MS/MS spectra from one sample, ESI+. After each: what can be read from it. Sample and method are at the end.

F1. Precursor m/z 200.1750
85.0718  12
156.1380  404 = C9H18NO+ (loss of CH4N2)
157.1391  24
175.0300  11
183.1481  999 = C10H19N2O+ (loss of NH3)
184.1538  156
Interpretation: Ion formula C10H22N3O+; adduct and structure open. Confidence 1.00. Elutes at 214 s.
Chance of each structure for C10H18N2O [M+NH4]+: N-(1-cyano-2-methylpropyl)-2,2-dimethylpropanamide, CC(C)C(C#N)NC(=O)C(C)(C)C 0.16; N-(2-cyanobutan-2-yl)-2,2-dimethylpropanamide, CCC(C)(C#N)NC(=O)C(C)(C)C 0.10; N-(1-cyanobutyl)-2,2-dimethylpropanamide, CCCC(C#N)NC(=O)C(C)(C)C 0.06; N-(1-cyano-2-methylpropyl)-3-methylbutanamide, CC(C)CC(=O)NC(C#N)C(C)C 0.05; none of these 0.63

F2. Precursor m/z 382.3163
82.9477  22
154.1182  12
156.1384  281 = C9H18NO+
183.1490  999 = C10H19N2O+ (loss of C10H21N3O)
184.1503  107
200.1716  22
205.1341  18
242.9338  12
293.2055  11
339.2174  16
Interpretation: Ion formula C20H40N5O2+; adduct and structure open. This ion alone may not settle the call. Confidence 0.96. Elutes at 216 s.

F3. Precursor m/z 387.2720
175.0294  23
178.1208  146
179.1268  17
204.9925  15
205.1298  999 = C10H18N2NaO+ (loss of C10H18N2O)
206.1311  151
217.0879  20
223.1359  20
294.1978  23
357.1779  16
Interpretation: Ion formula C20H36N4NaO2+; adduct and structure open. Confidence 0.98. Elutes at 216 s.

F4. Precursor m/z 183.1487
85.0673  26
141.9595  11
156.1382  999 = C9H18NO+ (loss of HCN)
157.1409  107
159.9679  13
161.1003  12
164.0547  12
173.0525  15
183.1480  850 = precursor
Interpretation: C10H19N2O+; most likely C10H18N2O as [M+H]+. No structure assigned. Confidence 0.99. Elutes at 221 s.

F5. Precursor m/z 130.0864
84.0455  85 = C4H6NO+ (loss of C2H6O)
84.0825  103
86.0966  46 = C5H12N+ (loss of CO2)
102.0910  67 = C5H12NO+ (loss of CO)
112.0496  85
113.0594  108 = C6H9O2+ (loss of NH3)
118.0302  62
130.0862  999 = precursor
Interpretation: Ion formula C6H12NO2+; adduct and structure open. Confidence 0.98. Elutes at 360 s.

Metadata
MS platform: maXis
Study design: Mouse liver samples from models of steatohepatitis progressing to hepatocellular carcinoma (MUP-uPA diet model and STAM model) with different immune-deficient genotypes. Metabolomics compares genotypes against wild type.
Run type: blank
Title: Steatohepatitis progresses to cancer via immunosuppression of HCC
Tags: HCC, NAFLD, NASH
Repository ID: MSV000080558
